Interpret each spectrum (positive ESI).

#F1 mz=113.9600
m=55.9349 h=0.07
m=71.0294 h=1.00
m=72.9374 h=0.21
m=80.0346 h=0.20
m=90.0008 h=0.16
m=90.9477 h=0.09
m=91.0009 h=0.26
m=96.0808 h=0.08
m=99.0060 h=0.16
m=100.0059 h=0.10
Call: Not annotated. RT 670 s.

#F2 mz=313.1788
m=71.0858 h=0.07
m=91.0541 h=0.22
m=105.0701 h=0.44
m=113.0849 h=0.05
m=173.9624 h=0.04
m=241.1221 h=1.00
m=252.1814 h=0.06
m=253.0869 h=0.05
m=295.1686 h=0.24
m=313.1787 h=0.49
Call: Tentative composition C20H25O3+. (p = 0.59). RT 674 s.
Peak assignments: 71.0858 C5H11+; 91.0541 C7H7+; 105.0701 C8H9+; 241.1221 C16H17O2+ (C4H8O lost); 295.1686 C20H23O2+ (H2O lost); 313.1787 C20H25O3+ (precursor)

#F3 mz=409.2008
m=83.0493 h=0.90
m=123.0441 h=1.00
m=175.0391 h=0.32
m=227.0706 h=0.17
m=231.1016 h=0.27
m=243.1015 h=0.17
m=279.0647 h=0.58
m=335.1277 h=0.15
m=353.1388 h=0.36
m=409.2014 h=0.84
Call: C25H28O5, [M+H]+: 3-(2,4-dihydroxyphenyl)-7-hydroxy-6,8-bis(3-methylbut-2-enyl)-2,3-dihydrochromen-4-one or an isomer (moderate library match). CC(C)=CCc1cc2c(c(CC=C(C)C)c1O)OCC(c1ccc(O)cc1O)C2=O. Compound class: Phenylpropanoids and polyketides > Isoflavonoids. RT 655 s.
Peak assignments: 123.0441 C7H7O2+; 175.0391 C10H7O3+; 231.1016 C14H15O3+; 243.1015 C15H15O3+; 279.0647 C17H11O4+; 335.1277 C21H19O4+ (C4H10O lost); 353.1388 C21H21O5+ (C4H8 lost); 409.2014 C25H29O5+ (precursor)

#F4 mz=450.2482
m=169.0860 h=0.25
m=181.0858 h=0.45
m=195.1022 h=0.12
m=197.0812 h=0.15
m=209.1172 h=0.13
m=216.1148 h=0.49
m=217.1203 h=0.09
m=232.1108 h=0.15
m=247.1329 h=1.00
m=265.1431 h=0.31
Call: [M+NH4]+, C24H32O7, COc1cc(C2OC(c3cc(OC)c(OC)c(OC)c3)C(C)C2C)cc(OC)c1OC, 3,4-dimethyl-2,5-bis(3,4,5-trimethoxyphenyl)oxolane [level 2]. RT 661 s.
Peak assignments: 169.0860 C9H13O3+; 181.0858 C10H13O3+; 195.1022 C11H15O3+; 197.0812 C10H13O4+; 209.1172 C12H17O3+; 216.1148 C14H16O2+•; 247.1329 C15H19O3+; 265.1431 C15H21O4+

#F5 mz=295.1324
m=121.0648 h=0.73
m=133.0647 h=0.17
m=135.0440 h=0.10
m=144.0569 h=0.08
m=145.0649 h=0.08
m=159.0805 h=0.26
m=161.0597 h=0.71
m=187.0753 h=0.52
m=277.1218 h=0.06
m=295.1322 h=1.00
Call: 1,5-bis(4-methoxyphenyl)penta-1,4-dien-3-one, C19H18O3, [M+H]+, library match (level 2). SMILES COc1ccc(C=CC(=O)C=Cc2ccc(OC)cc2)cc1. RT 673 s.
Peak assignments: 121.0648 C8H9O+; 133.0647 C9H9O+; 135.0440 C8H7O2+; 144.0569 C10H8O+•; 145.0649 C10H9O+; 159.0805 C11H11O+; 161.0597 C10H9O2+; 187.0753 C12H11O2+; 277.1218 C19H17O2+ (H2O lost); 295.1322 C19H19O3+ (precursor)

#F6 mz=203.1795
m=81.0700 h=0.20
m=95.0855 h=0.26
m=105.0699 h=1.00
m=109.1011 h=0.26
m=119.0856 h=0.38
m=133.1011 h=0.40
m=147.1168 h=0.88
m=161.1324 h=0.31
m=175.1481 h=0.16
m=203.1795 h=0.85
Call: The ion is C15H23+. (p = 1.00). RT 680 s.
Peak assignments: 81.0700 C6H9+; 95.0855 C7H11+; 105.0699 C8H9+ (C7H14 lost); 109.1011 C8H13+ (C7H10 lost); 119.0856 C9H11+ (C6H12 lost); 133.1011 C10H13+ (C5H10 lost); 147.1168 C11H15+ (C4H8 lost); 161.1324 C12H17+ (C3H6 lost); 175.1481 C13H19+ (C2H4 lost); 203.1795 C15H23+ (precursor)

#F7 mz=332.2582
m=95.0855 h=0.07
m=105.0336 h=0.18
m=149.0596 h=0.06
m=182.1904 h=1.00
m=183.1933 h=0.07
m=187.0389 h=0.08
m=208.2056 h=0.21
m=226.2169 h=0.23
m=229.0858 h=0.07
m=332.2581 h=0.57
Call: The ion is C21H34NO2+. (p = 0.98). RT 665 s.
Peak assignments: 95.0855 C7H11+; 105.0336 C7H5O+; 149.0596 C9H9O2+; 182.1904 C12H24N+; 208.2056 C14H26N+; 226.2169 C14H28NO+; 332.2581 C21H34NO2+ (precursor)

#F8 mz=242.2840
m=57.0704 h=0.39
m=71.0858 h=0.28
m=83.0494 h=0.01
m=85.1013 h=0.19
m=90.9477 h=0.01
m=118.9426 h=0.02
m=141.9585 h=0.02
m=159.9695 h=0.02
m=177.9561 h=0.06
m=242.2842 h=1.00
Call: The ion is C16H36N+. Likely class: Organonitrogen compounds. (p = 1.00). RT 652 s.
Peak assignments: 57.0704 C4H9+; 71.0858 C5H11+; 85.1013 C6H13+; 242.2842 C16H36N+ (precursor)

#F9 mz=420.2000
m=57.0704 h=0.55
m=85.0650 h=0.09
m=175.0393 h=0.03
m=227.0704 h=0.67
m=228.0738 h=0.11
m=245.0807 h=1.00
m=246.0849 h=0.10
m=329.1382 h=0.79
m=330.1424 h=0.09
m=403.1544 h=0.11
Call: Likely formula C22H26O7 ([M+NH4]+, ion C22H30NO7+). Likely class: Coumarins and derivatives. (p = 0.99). RT 680 s.
Peak assignments: 57.0704 C4H9+; 85.0650 C5H9O+; 227.0704 C14H11O3+; 245.0807 C14H13O4+; 329.1382 C19H21O5+ (C3H9NO2 lost)
Possible structures for C22H26O7 [M+NH4]+ (probability): CCC(=O)OC1c2c(ccc3ccc(=O)oc23)OC(C)(C)C1OC(=O)C(C)CC: 0.30; CCC(=O)OC1c2c(ccc3ccc(=O)oc23)OC(C)(C)C1OC(=O)CC(C)C (in silico): 0.06; other: 0.64

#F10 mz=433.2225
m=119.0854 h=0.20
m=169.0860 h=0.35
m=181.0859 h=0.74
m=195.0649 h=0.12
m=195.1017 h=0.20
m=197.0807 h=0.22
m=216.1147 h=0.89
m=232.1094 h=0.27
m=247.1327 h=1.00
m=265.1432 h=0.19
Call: Putatively 3,4-dimethyl-2,5-bis(3,4,5-trimethoxyphenyl)oxolane (C24H32O7, [M+H]+): COc1cc(C2OC(c3cc(OC)c(OC)c(OC)c3)C(C)C2C)cc(OC)c1OC. RT 658 s.
Peak assignments: 169.0860 C9H13O3+; 181.0859 C10H13O3+; 195.0649 C10H11O4+; 195.1017 C11H15O3+; 197.0807 C10H13O4+; 216.1147 C14H16O2+•; 232.1094 C14H16O3+•; 247.1327 C15H19O3+; 265.1432 C15H21O4+

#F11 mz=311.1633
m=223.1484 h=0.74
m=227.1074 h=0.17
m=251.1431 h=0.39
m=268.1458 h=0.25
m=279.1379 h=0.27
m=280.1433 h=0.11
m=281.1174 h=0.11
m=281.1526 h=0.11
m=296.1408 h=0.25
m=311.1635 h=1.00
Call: The ion is C20H23O3+. (p = 0.99). RT 665 s.
Peak assignments: 223.1484 C17H19+ (C3H4O3 lost); 227.1074 C15H15O2+ (C5H8O lost); 251.1431 C18H19O+ (C2H4O2 lost); 268.1458 C18H20O2+•; 279.1379 C19H19O2+ (CH4O lost); 281.1174 C18H17O3+ (C2H6 lost); 281.1526 C19H21O2+ (CH2O lost); 296.1408 C19H20O3+•; 311.1635 C20H23O3+ (precursor)
Possible structures (probability): COC1=C(C(C)C)C(=O)c2ccc3c(c2C1=O)C=CCC3(C)C as [M+H]+ (in silico): 0.08; Aspergiloid A, COC12OCC(O)c3c(C)ccc(c31)C1=C(C2=O)C(C)(C)CCC1 as [M+H-H2O]+: 0.06; Aspergiloid H, COC1COC2(O)C(=O)C3=C(CCCC3(C)C)c3ccc(C)c1c32 as [M+H-H2O]+: 0.05; other: 0.81

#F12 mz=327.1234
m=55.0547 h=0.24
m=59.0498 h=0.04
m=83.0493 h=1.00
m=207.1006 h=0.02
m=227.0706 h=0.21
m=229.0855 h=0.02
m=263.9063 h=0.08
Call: The ion is C19H19O5+. Likely class: Coumarins and derivatives. (p = 0.99). RT 664 s.
Peak assignments: 55.0547 C4H7+; 83.0493 C5H7O+; 227.0706 C14H11O3+

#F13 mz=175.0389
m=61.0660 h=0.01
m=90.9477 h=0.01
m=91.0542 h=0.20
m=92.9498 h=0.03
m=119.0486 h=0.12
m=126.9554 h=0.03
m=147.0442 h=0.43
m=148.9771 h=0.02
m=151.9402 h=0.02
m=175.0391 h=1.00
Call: The ion is C10H7O3+. (p = 1.00). RT 672 s.
Peak assignments: 91.0542 C7H7+ (C3O3 lost); 119.0486 C8H7O+ (C2O2 lost); 147.0442 C9H7O2+ (CO lost); 175.0391 C10H7O3+ (precursor)

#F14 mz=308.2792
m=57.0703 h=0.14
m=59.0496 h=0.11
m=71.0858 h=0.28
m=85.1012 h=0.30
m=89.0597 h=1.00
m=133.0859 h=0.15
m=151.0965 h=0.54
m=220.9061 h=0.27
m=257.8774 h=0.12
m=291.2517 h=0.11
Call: Likely formula C16H34O4 ([M+NH4]+, ion C16H38NO4+). Likely class: Organooxygen compounds. (p = 0.96). RT 672 s.
Peak assignments: 57.0703 C4H9+; 59.0496 C3H7O+; 71.0858 C5H11+; 85.1012 C6H13+; 151.0965 C6H15O4+; 291.2517 C16H35O4+ (NH3 lost)
Possible structures for C16H34O4 [M+NH4]+ (probability): 2-[2-(2-decoxyethoxy)ethoxy]ethanol, CCCCCCCCCCOCCOCCOCCO: 0.49; 2-[2-[2-(8-methylnonoxy)ethoxy]ethoxy]ethanol, CC(C)CCCCCCCOCCOCCOCCO: 0.14; 2-[2-[2-(3-methylnonoxy)ethoxy]ethoxy]ethanol, CCCCCCC(C)CCOCCOCCOCCO: 0.06; 2-[2-[2-(7-methylnonoxy)ethoxy]ethoxy]ethanol, CCC(C)CCCCCCOCCOCCOCCO: 0.04; other: 0.27

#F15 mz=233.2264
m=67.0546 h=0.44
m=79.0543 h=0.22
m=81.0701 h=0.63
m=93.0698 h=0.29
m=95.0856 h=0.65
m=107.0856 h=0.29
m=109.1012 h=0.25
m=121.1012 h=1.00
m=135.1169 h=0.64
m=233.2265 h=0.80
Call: The ion is C17H29+. (p = 1.00). RT 660 s.
Peak assignments: 67.0546 C5H7+; 79.0543 C6H7+; 81.0701 C6H9+; 93.0698 C7H9+; 95.0856 C7H11+; 107.0856 C8H11+; 109.1012 C8H13+; 121.1012 C9H13+; 135.1169 C10H15+ (C7H14 lost); 233.2265 C17H29+ (precursor)

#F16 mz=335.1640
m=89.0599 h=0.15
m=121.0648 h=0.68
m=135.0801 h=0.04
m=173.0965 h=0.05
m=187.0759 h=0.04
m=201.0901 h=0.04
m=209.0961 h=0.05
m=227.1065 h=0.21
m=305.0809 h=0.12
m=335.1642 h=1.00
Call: Likely formula C22H22O3 ([M+H]+, ion C22H23O3+). (p = 0.92). RT 677 s.
Peak assignments: 121.0648 C8H9O+; 135.0801 C9H11O+; 173.0965 C12H13O+; 187.0759 C12H11O2+; 201.0901 C13H13O2+; 209.0961 C15H13O+; 227.1065 C15H15O2+; 335.1642 C22H23O3+ (precursor)
Possible structures for C22H22O3 [M+H]+ (probability): COc1ccc(C=CC2=CC(=O)CC(c3ccc(OC)cc3)C2)cc1 (in silico): 0.13; 2,3-bis[(4-methoxyphenyl)methylidene]cyclohexan-1-one, COc1ccc(C=C2CCCC(=O)C2=Cc2ccc(OC)cc2)cc1: 0.13; 2,6-bis[(4-methoxyphenyl)methylidene]cyclohexan-1-one, COc1ccc(C=C2CCCC(=Cc3ccc(OC)cc3)C2=O)cc1: 0.08; other: 0.66

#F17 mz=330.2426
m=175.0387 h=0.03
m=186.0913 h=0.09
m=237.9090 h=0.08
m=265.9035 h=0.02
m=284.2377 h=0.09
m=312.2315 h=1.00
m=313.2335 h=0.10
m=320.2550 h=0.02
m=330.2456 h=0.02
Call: The ion is C21H32NO2+. (p = 0.98). RT 672 s.
Peak assignments: 186.0913 C12H12NO+; 284.2377 C20H30N+ (CH2O2 lost); 312.2315 C21H30NO+ (H2O lost); 330.2456 C21H32NO2+ (precursor)

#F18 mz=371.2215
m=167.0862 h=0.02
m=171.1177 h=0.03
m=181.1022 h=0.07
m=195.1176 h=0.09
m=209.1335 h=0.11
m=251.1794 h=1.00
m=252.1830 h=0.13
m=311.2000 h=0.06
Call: The ion is C23H31O4+. Likely class: Prenol lipids. (p = 1.00). RT 674 s.
Peak assignments: 195.1176 C15H15+; 209.1335 C16H17+; 251.1794 C19H23+; 311.2000 C21H27O2+ (C2H4O2 lost)

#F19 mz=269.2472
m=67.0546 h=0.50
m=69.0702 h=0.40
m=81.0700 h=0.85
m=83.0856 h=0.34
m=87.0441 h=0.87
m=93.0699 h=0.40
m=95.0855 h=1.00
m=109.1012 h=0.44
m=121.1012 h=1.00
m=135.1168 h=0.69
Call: The ion is C17H33O2+. (p = 1.00). RT 660 s.
Peak assignments: 67.0546 C5H7+; 69.0702 C5H9+; 81.0700 C6H9+; 83.0856 C6H11+; 87.0441 C4H7O2+; 93.0699 C7H9+; 95.0855 C7H11+; 109.1012 C8H13+; 121.1012 C9H13+; 135.1168 C10H15+

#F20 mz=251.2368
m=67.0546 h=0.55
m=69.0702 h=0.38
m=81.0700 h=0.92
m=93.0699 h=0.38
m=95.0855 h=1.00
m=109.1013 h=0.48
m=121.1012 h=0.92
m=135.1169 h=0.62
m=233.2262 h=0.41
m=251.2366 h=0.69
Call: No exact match. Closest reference: FA 18:1 ([M+H-H2O]+ 265.2526), shifted by -14.0157 (-CH2). Ion formula C17H31O+. Treat the relationship as a lead only. RT 661 s.
Peak assignments: 67.0546 C5H7+; 69.0702 C5H9+; 81.0700 C6H9+; 93.0699 C7H9+; 95.0855 C7H11+; 109.1013 C8H13+; 121.1012 C9H13+; 135.1169 C10H15+; 233.2262 C17H29+ (H2O lost); 251.2366 C17H31O+ (precursor)

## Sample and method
MS platform: Q-Exactive plus
Material: NIH standard mixture
Run type: standard
Method: MS1 resolution 17K, TOP8
Dose: concentration level 2
Title: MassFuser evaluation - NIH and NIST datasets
